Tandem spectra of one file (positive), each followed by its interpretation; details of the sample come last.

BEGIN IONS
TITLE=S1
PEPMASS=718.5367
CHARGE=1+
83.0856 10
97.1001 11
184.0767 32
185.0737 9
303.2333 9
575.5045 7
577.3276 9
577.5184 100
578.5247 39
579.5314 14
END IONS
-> The ion is C39H77NO8P+. Likely class: Glycerophospholipids. Observed at 489 s.
Peaks: m/z 83.0856 C6H11+; m/z 97.1001 C7H13+; m/z 184.0767 C12H10NO+; m/z 303.2333 C20H31O2+; m/z 575.5045 C37H67O4+ loss of C2H10NO4P; m/z 577.5184 C37H69O4+ loss of C2H8NO4P

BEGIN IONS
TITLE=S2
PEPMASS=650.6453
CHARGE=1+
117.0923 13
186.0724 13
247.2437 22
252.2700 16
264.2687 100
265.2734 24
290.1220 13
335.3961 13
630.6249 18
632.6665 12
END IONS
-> Level 3: Cer 18:1;O2/24:0 | C42H83NO3 | [M+H]+. Double-bond positions are not determined. Observed at 534 s.
Peaks: m/z 117.0923 C6H13O2+; m/z 247.2437 C18H31+; m/z 252.2700 C17H34N+; m/z 264.2687 C18H34N+

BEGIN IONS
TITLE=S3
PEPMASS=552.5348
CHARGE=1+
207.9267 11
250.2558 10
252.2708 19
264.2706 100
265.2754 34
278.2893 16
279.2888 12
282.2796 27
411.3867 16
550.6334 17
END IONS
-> Cer 18:1;O2/17:0, C35H69NO3, [M+H]+; ceramide by its class-specific fragments. Observed at 562 s.
Peaks: m/z 252.2708 C17H34N+; m/z 264.2706 C18H34N+; m/z 282.2796 C18H36NO+; m/z 411.3867 C26H51O3+ loss of C9H19N

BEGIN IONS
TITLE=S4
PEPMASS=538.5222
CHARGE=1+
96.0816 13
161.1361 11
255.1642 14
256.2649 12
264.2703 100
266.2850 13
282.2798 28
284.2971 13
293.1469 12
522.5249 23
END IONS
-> [M+H]+ of Cer 18:1;O2/16:0, C34H67NO3 (rule-based lipid annotation). Double-bond positions are not determined. Observed at 565 s.
Peaks: m/z 96.0816 C6H10N+; m/z 256.2649 C16H34NO+; m/z 264.2703 C18H34N+; m/z 266.2850 C18H36N+; m/z 282.2798 C18H36NO+; m/z 284.2971 C18H38NO+

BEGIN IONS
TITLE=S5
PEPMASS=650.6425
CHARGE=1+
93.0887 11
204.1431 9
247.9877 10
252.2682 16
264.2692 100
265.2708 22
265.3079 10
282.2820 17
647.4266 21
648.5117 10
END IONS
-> Head-group and chain ions give ceramide: Cer 18:1;O2/24:0, C42H83NO3, [M+H]+. Observed at 570 s.
Peaks: m/z 252.2682 C17H34N+; m/z 264.2692 C18H34N+

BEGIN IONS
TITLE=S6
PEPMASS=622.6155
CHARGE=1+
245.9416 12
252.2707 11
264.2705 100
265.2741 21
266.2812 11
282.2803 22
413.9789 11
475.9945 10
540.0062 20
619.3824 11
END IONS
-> ceramide; Cer 18:1;O2/22:0; C40H79NO3; [M+H]+. Double-bond positions are not determined. Observed at 600 s.
Peaks: m/z 252.2707 C17H34N+; m/z 264.2705 C18H34N+; m/z 282.2803 C18H36NO+

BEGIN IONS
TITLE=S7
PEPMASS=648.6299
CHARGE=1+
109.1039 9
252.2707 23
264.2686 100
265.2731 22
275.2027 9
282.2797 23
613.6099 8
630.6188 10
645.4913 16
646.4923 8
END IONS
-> ceramide; Cer 18:1;O2/24:1; C42H81NO3; [M+H]+. Observed at 602 s.
Peaks: m/z 252.2707 C17H34N+; m/z 264.2686 C18H34N+; m/z 275.2027 C18H27O2+; m/z 282.2797 C18H36NO+; m/z 630.6188 C42H80NO2+ loss of H2O

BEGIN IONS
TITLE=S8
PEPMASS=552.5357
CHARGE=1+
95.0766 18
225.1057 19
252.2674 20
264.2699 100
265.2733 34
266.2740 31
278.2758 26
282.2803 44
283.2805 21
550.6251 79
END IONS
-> ceramide; Cer 18:1;O2/17:0; C35H69NO3; [M+H]+. Double-bond positions are not determined. Observed at 609 s.
Peaks: m/z 252.2674 C17H34N+; m/z 264.2699 C18H34N+; m/z 282.2803 C18H36NO+

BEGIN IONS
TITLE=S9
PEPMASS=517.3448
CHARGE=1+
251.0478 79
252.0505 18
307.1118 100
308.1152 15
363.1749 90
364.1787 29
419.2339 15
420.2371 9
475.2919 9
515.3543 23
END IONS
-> C31H50O4P+; most likely C31H49O4P as [M+H]+. No structure assigned. Observed at 621 s.
Structure candidates for C31H49O4P [M+H]+, most likely first: CC(C)OP(=O)(Oc1ccc(C(C)(C)C)cc1C(C)(C)C)Oc1ccc(C(C)(C)C)cc1C(C)(C)C (in silico) 14%; CCCOP(=O)(Oc1ccc(C(C)(C)C)cc1C(C)(C)C)Oc1ccc(C(C)(C)C)cc1C(C)(C)C (in silico) 6%; other 80%
Peaks: m/z 307.1118 C16H20O4P+; m/z 363.1749 C20H28O4P+ loss of C11H22; m/z 419.2339 C24H36O4P+ loss of C7H14

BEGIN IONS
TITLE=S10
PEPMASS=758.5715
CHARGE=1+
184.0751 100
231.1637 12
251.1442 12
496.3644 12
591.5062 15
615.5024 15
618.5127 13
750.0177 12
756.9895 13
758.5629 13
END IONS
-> Fragments are those of a phosphatidylcholine. Mass fits PC 34:2, C42H80NO8P, as [M+H]+. Observed at 636 s.
Peaks: m/z 184.0751 C12H10NO+; m/z 251.1442 C18H19O+; m/z 615.5024 C39H67O5+ loss of C3H14NO3P; m/z 618.5127 C38H68NO5+ loss of C4H13O3P; m/z 758.5629 C42H81NO8P+ precursor

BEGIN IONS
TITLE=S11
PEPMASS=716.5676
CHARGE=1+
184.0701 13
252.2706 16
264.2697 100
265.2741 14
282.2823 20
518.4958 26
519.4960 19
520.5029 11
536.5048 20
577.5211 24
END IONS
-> C40H77NO9, [M+H]+: HexCer 34:1;O3 or an isomer (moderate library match). Only the total of carbons and double bonds is known. Observed at 638 s.
Peaks: m/z 252.2706 C17H34N+; m/z 264.2697 C18H34N+; m/z 536.5048 C34H66NO3+ loss of C6H12O6

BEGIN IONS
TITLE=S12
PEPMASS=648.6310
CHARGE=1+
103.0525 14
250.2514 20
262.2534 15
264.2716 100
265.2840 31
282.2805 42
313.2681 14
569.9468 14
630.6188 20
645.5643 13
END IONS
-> Cer 18:1;O2/24:1, C42H81NO3, [M+H]+; ceramide by its class-specific fragments. Double-bond positions are not determined. Observed at 644 s.
Peaks: m/z 250.2514 C17H32N+; m/z 262.2534 C18H32N+; m/z 282.2805 C18H36NO+; m/z 630.6188 C42H80NO2+ loss of H2O

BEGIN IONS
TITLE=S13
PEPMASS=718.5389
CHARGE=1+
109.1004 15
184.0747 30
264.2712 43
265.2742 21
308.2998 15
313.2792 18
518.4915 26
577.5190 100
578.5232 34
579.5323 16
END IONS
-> The ion is C39H77NO8P+. Observed at 647 s.
Peaks: m/z 109.1004 C8H13+; m/z 518.4915 C34H64NO2+; m/z 577.5190 C37H69O4+ loss of C2H8NO4P; m/z 579.5323 C37H71O4+ loss of C2H6NO4P

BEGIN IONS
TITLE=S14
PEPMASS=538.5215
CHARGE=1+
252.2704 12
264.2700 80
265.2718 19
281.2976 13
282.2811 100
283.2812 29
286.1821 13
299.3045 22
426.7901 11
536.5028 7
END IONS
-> Cer 18:1;O2/16:0, C34H67NO3, [M+H]+; ceramide by its class-specific fragments. Observed at 659 s.
Peaks: m/z 252.2704 C17H34N+; m/z 264.2700 C18H34N+; m/z 282.2811 C18H36NO+

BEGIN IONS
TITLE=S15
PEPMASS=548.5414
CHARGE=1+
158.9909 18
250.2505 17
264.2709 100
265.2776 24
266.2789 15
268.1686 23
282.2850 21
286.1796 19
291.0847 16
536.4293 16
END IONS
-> Head-group and chain ions give ceramide: Cer 18:1;O2/18:0, C36H71NO3, [M+H-H2O]+. Observed at 664 s.
Peaks: m/z 264.2709 C18H34N+

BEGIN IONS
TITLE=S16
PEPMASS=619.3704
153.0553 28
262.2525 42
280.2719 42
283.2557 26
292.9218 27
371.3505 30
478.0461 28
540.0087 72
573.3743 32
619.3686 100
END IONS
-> Unassigned. Observed at 681 s.

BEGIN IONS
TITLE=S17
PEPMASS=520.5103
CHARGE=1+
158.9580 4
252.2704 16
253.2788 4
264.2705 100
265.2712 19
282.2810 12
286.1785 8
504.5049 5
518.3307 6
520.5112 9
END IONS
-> Fragments are those of a ceramide. Mass fits Cer 18:1;O2/16:0, C34H67NO3, as [M+H-H2O]+. Double-bond positions are not determined. Observed at 754 s.
Peaks: m/z 252.2704 C17H34N+; m/z 264.2705 C18H34N+; m/z 282.2810 C18H36NO+; m/z 520.5112 C34H66NO2+ precursor

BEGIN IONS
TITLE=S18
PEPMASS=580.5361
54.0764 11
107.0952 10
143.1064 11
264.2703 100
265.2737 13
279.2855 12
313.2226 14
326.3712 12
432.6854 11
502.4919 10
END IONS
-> No confident match or formula. Observed at 774 s.

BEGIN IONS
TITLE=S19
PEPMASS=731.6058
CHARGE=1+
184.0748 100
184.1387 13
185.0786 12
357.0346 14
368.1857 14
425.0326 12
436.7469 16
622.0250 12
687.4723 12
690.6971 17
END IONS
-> Level 3: SM 36:1;O2 | C41H83N2O6P | [M+H]+. Sum composition; the individual chains are not resolved. Observed at 802 s.

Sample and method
Species named by the depositors: Homo sapiens
Instrument: maXis
Study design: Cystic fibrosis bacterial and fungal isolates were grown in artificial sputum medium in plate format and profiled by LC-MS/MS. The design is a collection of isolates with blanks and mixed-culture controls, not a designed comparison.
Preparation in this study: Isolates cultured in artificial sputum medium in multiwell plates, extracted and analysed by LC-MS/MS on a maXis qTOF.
Medium: artificial sputum medium
Material: culture
Study: CF Strains ASM Media
Keywords: Cystic Fibrosis, isolates, pathogen
